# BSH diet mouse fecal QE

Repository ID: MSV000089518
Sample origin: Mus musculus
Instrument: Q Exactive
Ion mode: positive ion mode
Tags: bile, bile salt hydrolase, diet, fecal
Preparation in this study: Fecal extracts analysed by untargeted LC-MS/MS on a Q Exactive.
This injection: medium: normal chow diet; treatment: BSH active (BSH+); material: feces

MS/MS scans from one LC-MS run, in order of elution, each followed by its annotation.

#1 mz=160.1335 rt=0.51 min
below 5% at m/z 83.049 [C5H7O+ loss of C3H11NO]; 86.060 [C4H8NO+ loss of C4H10O]; 90.948; 96.081; 100.076 [C5H10NO+ loss of C3H8O]; 114.091; 118.086; 131.974; 141.959.
5-30% at m/z 113.964; 114.055.
above 30% of base peak at m/z 101.060 [C5H9O2+ loss of C3H9N]; 160.133 [C8H18NO2+ precursor].
Which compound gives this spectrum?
Ion formula C8H18NO2+; adduct and structure open.

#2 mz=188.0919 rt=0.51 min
5-30% at m/z 82.065 [C5H8N+]; 84.045 [C4H6NO+]; 84.081 [C5H10N+]; 86.097 [C5H12N+]; 98.097 [C6H12N+ loss of C2H2O4]; 100.076 [C5H10NO+ loss of C3H4O3]; 110.060 [C6H8NO+ loss of C2H6O3]; 111.044 [C6H7O2+ loss of C2H7NO2]; 114.055 [C5H8NO2+ loss of C3H6O2]; 124.076 [C7H10NO+ loss of CH2O2 + H2O]; 126.055 [C6H8NO2+ loss of C2H6O2]; 126.092 [C7H12NO+ loss of CH2O3]; 129.055 [C6H9O3+ loss of C2H5NO]; 137.012; 142.050 [C6H8NO3+ loss of C2H6O]; 144.102 [C7H14NO2+ loss of CO2]; 146.997; 165.007; 170.082 [C8H12NO3+ loss of H2O].
above 30% of base peak at m/z 128.071 [C6H10NO2+ loss of C2H4O2]; 142.087 [C7H12NO2+ loss of CH2O2]; 188.092 [C8H14NO4+ precursor].
Best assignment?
C8H14NO4+; most likely C8H13NO4 as [M+H]+. No structure assigned.

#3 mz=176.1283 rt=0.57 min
below 5% at m/z 82.065 [C5H8N+ loss of C3H10O3]; 83.049 [C5H7O+ loss of C3H11NO2]; 84.045 [C4H6NO+ loss of C4H12O2]; 84.081 [C5H10N+ loss of C3H8O3]; 98.060; 112.076 [C6H10NO+ loss of C2H8O2]; 116.034; 116.071 [C5H10NO2+ loss of C3H8O]; 130.050; 130.086; 140.071; 158.045; 158.082; 159.076.
5-30% at m/z 76.076 [C3H10NO+]; 88.039 [C3H6NO2+ loss of C5H12O]; 101.060 [C5H9O2+ loss of C3H9NO]; 112.112 [C7H14N+ loss of CH2O2 + H2O]; 134.045; 158.118 [C8H16NO2+ loss of H2O].
above 30% of base peak at m/z 140.107 [C8H14NO+ loss of 2 H2O]; 176.128 [C8H18NO3+ precursor].
Identity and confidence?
C8H18NO3+; most likely C8H17NO3 as [M+H]+. No structure assigned.
Chance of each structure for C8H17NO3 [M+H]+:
  0.32 5-(2-hydroxypropylamino)pentanoic acid, CC(O)CNCCCCC(=O)O
  0.06 5-(1-hydroxypropan-2-ylamino)pentanoic acid, CC(CO)NCCCCC(=O)O
  0.62 something else

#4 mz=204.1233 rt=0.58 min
below 5% at m/z 84.081; 108.045 [C6H6NO+ loss of C3H12O3]; 112.087; 114.055 [C5H8NO2+ loss of C4H10O2].
5-30% at m/z 87.044 [C4H7O2+]; 96.045 [C5H6NO+]; 97.029 [C5H5O2+]; 98.060 [C5H8NO+]; 109.028 [C6H5O2+ loss of C3H13NO2]; 127.039 [C6H7O3+ loss of C3H11NO]; 128.071 [C6H10NO2+ loss of C3H8O2]; 134.081 [C5H12NO3+ loss of C4H6O]; 144.102 [C7H14NO2+ loss of C2H4O2]; 145.050 [C6H9O4+ loss of C3H9N]; 158.027; 158.129; 168.066; 186.076.
above 30% of base peak at m/z 84.045 [C4H6NO+]; 126.055 [C6H8NO2+ loss of C3H10O2]; 138.055 [C7H8NO2+ loss of C2H10O2]; 144.066 [C6H10NO3+ loss of C3H8O].
What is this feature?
Ion formula C9H18NO4+; adduct and structure open.
Chance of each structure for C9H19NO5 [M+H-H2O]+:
  0.06 3,4,5,6-tetrahydroxy-2-(propan-2-ylamino)hexanal, CC(C)NC(C=O)C(O)C(O)C(O)CO
  0.06 6-(hydroxymethyl)-3-(propan-2-ylamino)oxane-2,4,5-triol, CC(C)NC1C(O)OC(CO)C(O)C1O
  0.88 something else

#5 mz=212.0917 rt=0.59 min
below 5% at m/z 85.029; 96.044; 110.060; 122.060 [C7H8NO+ loss of C3H6O3]; 150.056 [C8H8NO2+ loss of C2H6O2]; 166.050; 166.086 [C9H12NO2+ loss of CH2O2]; 166.098; 195.113.
5-30% at m/z 168.066 [C8H10NO3+ loss of C2H4O]; 184.097 [C9H14NO3+ loss of CO]; 194.081 [C10H12NO3+ loss of H2O].
above 30% of base peak at m/z 87.044 [C4H7O2+]; 108.044 [C6H6NO+]; 126.055 [C6H8NO2+ loss of C4H6O2]; 212.092 [C10H14NO4+ precursor].
Annotation?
Ion formula C10H14NO4+; adduct and structure open.
Chance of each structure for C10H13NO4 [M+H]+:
  0.16 4-[2-formyl-5-(hydroxymethyl)pyrrol-1-yl]butanoic acid, O=Cc1ccc(CO)n1CCCC(=O)O
  0.08 4-[5-hydroxy-2-(hydroxymethyl)pyridin-1-ium-1-yl]butanoate, O=C([O-])CCC[n+]1cc(O)ccc1CO
  0.03 4-(3-hydroxy-2-methyl-4-oxo-1-pyridinyl)butanoic acid, Cc1c(O)c(=O)ccn1CCCC(=O)O
  0.73 something else

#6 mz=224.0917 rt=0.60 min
below 5% at m/z 84.081 [C5H10N+]; 86.097; 94.065 [C6H8N+]; 115.039 [C5H7O3+]; 129.103; 130.087; 137.964; 147.113; 152.057; 155.975; 178.071; 200.973; 206.081 [C11H12NO3+ loss of H2O]; 209.069 [C10H11NO4+•].
5-30% at m/z 87.044 [C4H7O2+]; 101.060 [C5H9O2+]; 124.039 [C6H6NO2+]; 138.055 [C7H8NO2+ loss of C4H6O2]; 164.070 [C9H10NO2+ loss of C2H4O2]; 178.087 [C10H12NO2+ loss of CH2O2]; 182.048.
above 30% of base peak at m/z 224.092 [C11H14NO4+ precursor].
What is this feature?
Ion formula C11H14NO4+; adduct and structure open.
Chance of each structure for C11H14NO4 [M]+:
  0.11 O=C(O)CCCC[n+]1cccc(C(=O)O)c1 (in silico)
  0.03 CC(C)C(C(=O)O)[n+]1cccc(C(=O)O)c1 (in silico)
  0.86 something else

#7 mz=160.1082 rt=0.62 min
below 5% at m/z 82.065 [C5H8N+ loss of CH6N2O2]; 83.049; 125.071; 131.974; 142.086; 142.123; 143.082 [C6H11N2O2+ loss of NH3].
5-30% at m/z 100.076 [C5H10NO+ loss of CH4N2O]; 113.964; 118.086 [C5H12NO2+ loss of CH2N2].
above 30% of base peak at m/z 101.060 [C5H9O2+ loss of CH5N3]; 160.108 [C6H14N3O2+ precursor].
What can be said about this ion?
C6H14N3O2+; most likely C6H13N3O2 as [M+H]+. No structure assigned.
Chance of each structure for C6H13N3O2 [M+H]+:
  0.37 Guanidinobutyric acid methyl ester, COC(=O)CCCNC(=N)N
  0.07 delta-guanidinovaleric acid, N=C(N)NCCCCC(=O)O
  0.56 something else

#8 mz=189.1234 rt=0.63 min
below 5% at m/z 100.076; 102.055 [C4H8NO2+ loss of C4H9NO]; 115.039; 126.055; 128.071; 129.103; 130.086; 144.066.
5-30% at m/z 86.060 [C4H8NO+]; 112.076 [C6H10NO+ loss of C2H7NO2]; 171.111; 189.122 [C8H17N2O3+ precursor].
above 30% of base peak at m/z 118.086 [C5H12NO2+ loss of C3H5NO]; 143.118 [C7H15N2O+ loss of CH2O2].
What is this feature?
C8H17N2O3+; most likely C8H16N2O3 as [M+H]+. No structure assigned.
Chance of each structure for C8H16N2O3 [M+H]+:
  0.16 Ala-Val, CC(N)C(=O)NC(C(=O)O)C(C)C
  0.84 something else

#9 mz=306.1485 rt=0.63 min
below 5% at m/z 86.097 [C5H12N+]; 116.071 [C5H10NO2+]; 129.103; 144.066; 173.092; 288.154.
5-30% at m/z 134.081 [C5H12NO3+]; 145.097 [C6H13N2O2+]; 187.108 [C8H15N2O3+]; 306.148 [C12H24N3O4S+ precursor].
above 30% of base peak at m/z 84.081 [C5H10N+]; 132.084 [C6H14NS+].
Identity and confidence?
Best formula C12H23N3O4S as [M+H]+; not identified further.

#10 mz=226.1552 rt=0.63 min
below 5% at m/z 96.044; 126.054; 181.134 [C10H17N2O+ loss of CH3NO]; 208.061; 208.097.
5-30% at m/z 84.081 [C5H10N+]; 125.071 [C6H9N2O+].
above 30% of base peak at m/z 209.129 [C11H17N2O2+ loss of NH3]; 226.156 [C11H20N3O2+ precursor].
What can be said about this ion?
C11H20N3O2+; most likely C11H19N3O2 as [M+H]+. No structure assigned.
Chance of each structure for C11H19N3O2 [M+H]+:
  0.40 NCCCCC1NC(=O)C2CCCN2C1=O
  0.60 something else

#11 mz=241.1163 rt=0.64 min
below 5% at m/z 108.053; 110.061 [C6H8NO+]; 123.044 [C7H7O2+]; 133.076 [C8H9N2+]; 152.071 [C8H10NO2+ loss of CH8NNaO2]; 164.071 [C9H10NO2+ loss of H8NNaO2]; 179.119; 181.097 [C9H13N2O2+ loss of H5NaO2]; 195.115; 212.093; 223.073.
5-30% at m/z 84.081 [C5H10N+]; 86.097 [C5H12N+]; 110.071; 142.048 [C4H9NNaO3+ loss of C5H9NO]; 156.077; 195.086; 197.090 [C7H14N2NaO3+ loss of C2H4O]; 200.077; 218.087; 223.109.
above 30% of base peak at m/z 241.117 [C9H18N2NaO4+ precursor].
What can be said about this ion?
C9H18N2NaO4+; most likely C9H18N2O4 as [M+Na]+. No structure assigned. Likely class: Carboxylic acids and derivatives.

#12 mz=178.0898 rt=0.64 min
5-30% at m/z 84.081 [C5H10N+ loss of C2H6O2S]; 87.026 [C4H7S+ loss of C3H9NO2]; 102.055 [C4H8NO2+ loss of C3H8S]; 130.086 [C6H12NO2+ loss of CH4S]; 132.084 [C6H14NS+ loss of CH2O2].
above 30% of base peak at m/z 133.032 [C5H9O2S+ loss of C2H7N]; 178.090 [C7H16NO2S+ precursor].
Best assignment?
Ion formula C7H16NO2S+; adduct and structure open. Likely class: Carboxylic acids and derivatives.

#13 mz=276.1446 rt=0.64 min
5-30% at m/z 88.040 [C3H6NO2+]; 97.029 [C5H5O2+]; 98.061 [C5H8NO+]; 98.097 [C6H12N+]; 114.056 [C5H8NO2+]; 126.055 [C6H8NO2+]; 127.040 [C6H7O3+]; 129.103; 132.102 [C6H14NO2+]; 143.059; 144.066 [C6H10NO3+]; 144.103 [C7H14NO2+]; 161.069; 168.066; 186.077; 210.114 [C11H16NO3+ loss of CH6O3]; 212.128 [C11H18NO3+ loss of CH2O2 + H2O].
above 30% of base peak at m/z 86.097 [C5H12N+]; 138.055 [C7H8NO2+]; 230.139 [C11H20NO4+ loss of CH2O2]; 258.134 [C12H20NO5+ loss of H2O]; 276.145 [C12H22NO6+ precursor].
Annotation?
Ion formula C12H22NO6+; adduct and structure open.

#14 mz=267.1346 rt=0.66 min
below 5% at m/z 85.065 [C5H9O+]; 86.097 [C5H12N+]; 102.091 [C5H12NO+]; 110.097 [C7H12N+]; 113.059; 123.075; 128.107 [C7H14NO+]; 146.044; 154.087 [C8H12NO2+]; 179.118 [C10H15N2O+ loss of C3H4O3]; 180.101; 223.145; 225.124 [C11H17N2O3+ loss of C2H2O]; 249.122.
5-30% at m/z 84.081 [C5H10N+]; 96.045 [C5H6NO+]; 122.071; 126.091 [C7H12NO+]; 130.086 [C6H12NO2+]; 150.055 [C8H8NO2+]; 172.097 [C8H14NO3+ loss of C5H5NO].
above 30% of base peak at m/z 267.134 [C13H19N2O4+ precursor].
Best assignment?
Ion formula C13H19N2O4+; adduct and structure open. Likely class: Carboxylic acids and derivatives.
Chance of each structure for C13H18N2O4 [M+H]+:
  0.12 CC(=O)NC(CCCCn1ccc(=O)cc1)C(=O)O (in silico)
  0.03 CC(=O)NC(CCCC[n+]1cccc(O)c1)C(=O)[O-] (in silico)
  0.85 something else

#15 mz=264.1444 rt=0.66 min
below 5% at m/z 87.032; 98.096 [C6H12N+]; 99.044 [C5H7O2+]; 114.055 [C5H8NO2+]; 128.107 [C7H14NO+]; 154.050; 164.107 [C10H14NO+]; 190.072 [C7H12NO5+ loss of C4H10O].
5-30% at m/z 86.097 [C5H12N+]; 88.039 [C3H6NO2+]; 131.058; 132.102 [C6H14NO2+]; 182.118 [C10H16NO2+ loss of CH6O4]; 210.113 [C11H16NO3+ loss of 3 H2O]; 218.139 [C10H20NO4+ loss of CH2O2]; 236.115; 264.143 [C11H22NO6+ precursor].
above 30% of base peak at m/z 166.073; 200.128 [C10H18NO3+ loss of CH2O2 + H2O]; 228.123 [C11H18NO4+ loss of 2 H2O]; 246.134 [C11H20NO5+ loss of H2O].
Best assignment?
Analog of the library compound (CC(C)CC(NC(C=O)C(O)C(O)C(O)CO)C(=O)O); mass difference -30.0106, -CH2O. (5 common, 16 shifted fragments) Ion C11H22NO6+, neutral C11H21NO6. The scaffold is a hypothesis.

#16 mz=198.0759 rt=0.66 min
below 5% at m/z 152.071; 156.981.
5-30% at m/z 134.060 [C8H8NO+ loss of CH2O2 + H2O]; 138.066; 162.055 [C9H8NO2+ loss of 2 H2O]; 174.992; 180.065 [C9H10NO3+ loss of H2O]; 193.002.
above 30% of base peak at m/z 87.044 [C4H7O2+]; 112.039 [C5H6NO2+ loss of C4H6O2]; 198.076 [C9H12NO4+ precursor].
Best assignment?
C9H12NO4+; most likely C9H11NO4 as [M+H]+. No structure assigned.

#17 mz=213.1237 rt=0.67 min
below 5% at m/z 84.081 [C5H10N+]; 88.076 [C4H10NO+]; 109.076; 110.072; 123.055; 126.054 [C6H8NO2+ loss of C4H9NO]; 126.074; 135.064; 152.070; 153.075; 154.070; 167.080; 167.119 [C9H15N2O+ loss of CH2O2]; 170.100; 171.077 [C7H11N2O3+ loss of C3H6]; 195.113 [C10H15N2O2+ loss of H2O].
5-30% at m/z 125.071 [C6H9N2O+ loss of C4H8O2]; 195.086; 196.060; 196.080.
above 30% of base peak at m/z 116.071 [C5H10NO2+ loss of C5H7NO]; 213.123 [C10H17N2O3+ precursor].
Annotation?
C10H17N2O3+; most likely C10H16N2O3 as [M+H]+. No structure assigned.
Chance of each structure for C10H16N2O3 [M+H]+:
  0.18 Pro-Pro, O=C(O)C1CCCN1C(=O)C1CCCN1
  0.05 1-(2-aminopent-4-enoyl)pyrrolidine-2-carboxylic acid, C=CCC(N)C(=O)N1CCCC1C(=O)O
  0.77 something else

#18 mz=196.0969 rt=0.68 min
below 5% at m/z 164.057.
5-30% at m/z 83.049 [C5H7O+]; 87.044 [C4H7O2+]; 110.060 [C6H8NO+ loss of C4H6O2].
above 30% of base peak at m/z 96.045 [C5H6NO+]; 101.060 [C5H9O2+ loss of C5H5NO]; 126.022; 196.097 [C10H14NO3+ precursor].
What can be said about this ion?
Ion formula C10H14NO3+; adduct and structure open.
Chance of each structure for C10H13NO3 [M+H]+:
  0.13 5-(4-oxo-1-pyridinyl)pentanoic acid, O=C(O)CCCCn1ccc(=O)cc1
  0.87 something else

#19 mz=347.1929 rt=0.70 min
below 5% at m/z 83.060; 136.062; 214.155 [C10H20N3O2+]; 224.140 [C11H18N3O2+].
5-30% at m/z 84.045 [C4H6NO+]; 84.081 [C5H10N+]; 86.097 [C5H12N+]; 87.055 [C3H7N2O+]; 101.071 [C4H9N2O+]; 106.050 [C3H8NO3+]; 129.103 [C6H13N2O+]; 130.050 [C5H8NO3+]; 133.061 [C4H9N2O3+]; 143.118 [C7H15N2O+]; 147.077 [C5H11N2O3+]; 173.129 [C8H17N2O2+]; 174.039 [C6H8NO5+]; 196.145 [C10H18N3O+]; 197.129 [C10H17N2O2+]; 215.139 [C10H19N2O3+]; 329.183 [C14H25N4O5+ loss of H2O].
above 30% of base peak at m/z 187.144 [C9H19N2O2+].
Which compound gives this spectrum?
C14H27N4O6+; most likely C14H26N4O6 as [M+H]+. No structure assigned.
Chance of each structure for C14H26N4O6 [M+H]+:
  0.12 Thr-Leu-Asn, CC(C)CC(NC(=O)C(N)C(C)O)C(=O)NC(CC(N)=O)C(=O)O
  0.03 Thr-Ile-Asn, CCC(C)C(NC(=O)C(N)C(C)O)C(=O)NC(CC(N)=O)C(=O)O
  0.85 something else

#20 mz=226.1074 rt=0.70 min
below 5% at m/z 84.081; 117.055; 120.081 [C8H10N+]; 122.060; 180.101; 181.060; 209.030; 209.056; 209.128.
5-30% at m/z 83.049 [C5H7O+]; 87.044 [C4H7O2+]; 140.034 [C6H6NO3+ loss of C5H10O]; 190.086 [C11H12NO2+ loss of 2 H2O].
above 30% of base peak at m/z 101.060 [C5H9O2+]; 108.044 [C6H6NO+]; 126.055 [C6H8NO2+]; 208.097 [C11H14NO3+ loss of H2O]; 226.107 [C11H16NO4+ precursor].
Identity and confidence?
C11H16NO4+; most likely C11H15NO4 as [M+H]+. No structure assigned.

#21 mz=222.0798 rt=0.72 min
below 5% at m/z 87.027; 99.044; 114.055; 127.039; 162.058.
5-30% at m/z 85.029 [C4H5O2+]; 88.040 [C3H6NO2+]; 133.032 [C5H9O2S+ loss of C3H7NO2]; 145.050 [C6H9O4+ loss of C2H7NS]; 205.053 [C8H13O4S+ loss of NH3]; 222.079 [C8H16NO4S+ precursor].
above 30% of base peak at m/z 128.071 [C6H10NO2+ loss of C2H6O2S]; 176.074 [C7H14NO2S+ loss of CH2O2].
Annotation?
C8H16NO4S+; most likely C8H15NO4S as [M+H]+. No structure assigned. Likely class: Carboxylic acids and derivatives.

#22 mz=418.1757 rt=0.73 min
5-30% at m/z 77.006 [C2H5OS+]; 84.081; 86.097; 89.042 [C4H9S+]; 99.044 [C5H7O2+]; 103.039 [C4H7O3+]; 109.029 [C6H5O2+]; 110.072; 115.039 [C5H7O3+]; 119.053 [C5H11OS+]; 131.053 [C6H11OS+]; 143.016 [C6H7O2S+]; 143.053 [C7H11OS+]; 161.027 [C6H9O3S+].
above 30% of base peak at m/z 85.029 [C4H5O2+]; 91.039 [C3H7O3+]; 97.029 [C5H5O2+]; 127.039 [C6H7O3+]; 145.050 [C6H9O4+]; 163.060 [C6H11O5+]; 203.074 [C9H15O3S+]; 221.085 [C9H17O4S+].
Annotation?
C15H32NO10S+; most likely C15H28O10S as [M+NH4]+. No structure assigned.
Chance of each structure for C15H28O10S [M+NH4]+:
  0.10 CC(C)SC1OC(CO)C(O)C(O)C1OC1OC(CO)C(O)C(O)C1O
  0.04 CC(C)SC1OC(CO)C(OC2OC(CO)C(O)C(O)C2O)C(O)C1O (in silico)
  0.86 something else

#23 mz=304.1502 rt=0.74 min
5-30% at m/z 84.045 [C4H6NO+]; 84.081 [C5H10N+]; 96.045 [C5H6NO+]; 102.055 [C4H8NO2+]; 111.075; 115.087 [C5H11N2O+]; 124.039 [C6H6NO2+]; 143.118 [C7H15N2O+]; 171.113 [C8H15N2O2+]; 173.092 [C7H13N2O3+]; 187.108 [C8H15N2O3+]; 191.067 [C6H11N2O5+]; 229.118 [C10H17N2O4+ loss of C2H5NO2]; 233.113 [C9H17N2O5+ loss of C3H5NO]; 286.139; 304.150 [C12H22N3O6+ precursor].
above 30% of base peak at m/z 86.097 [C5H12N+]; 110.071 [C5H8N3+]; 118.086 [C5H12NO2+]; 141.066 [C6H9N2O2+]; 159.077 [C6H11N2O3+]; 187.072 [C7H11N2O4+].
Best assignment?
C12H22N3O6+; most likely C12H21N3O6 as [M+H]+. No structure assigned.

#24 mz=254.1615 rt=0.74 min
below 5% at m/z 121.084; 125.071; 208.097.
5-30% at m/z 137.046 [C5H5N4O+]; 138.050; 167.118 [C9H15N2O+ loss of C2H5N3O]; 194.129 [C10H16N3O+ loss of CH4N2O]; 208.060; 237.135 [C11H17N4O2+ loss of NH3].
above 30% of base peak at m/z 195.113 [C10H15N2O2+ loss of CH5N3]; 254.162 [C11H20N5O2+ precursor].
Which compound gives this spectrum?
Ion formula C11H20N5O2+; adduct and structure open.

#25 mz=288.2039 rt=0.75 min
below 5% at m/z 85.029; 110.072 [C5H8N3+]; 112.087 [C5H10N3+]; 115.087 [C5H11N2O+]; 130.098 [C5H12N3O+]; 166.049; 229.156; 253.167; 256.130.
5-30% at m/z 84.081 [C5H10N+]; 86.097 [C5H12N+]; 114.092; 116.071 [C5H10NO2+]; 129.103 [C6H13N2O+]; 130.087 [C6H12NO2+]; 147.113 [C6H15N2O2+]; 152.071; 156.113 [C7H14N3O+]; 158.093 [C6H12N3O2+]; 271.177 [C12H23N4O3+ loss of NH3].
above 30% of base peak at m/z 175.119 [C6H15N4O2+]; 288.204 [C12H26N5O3+ precursor].
Which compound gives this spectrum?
Tentative: isoleucylarginine (C12H25N5O3, [M+H]+), CCC(C)C(N)C(=O)NC(CCCN=C(N)N)C(=O)O, or a close isomer.
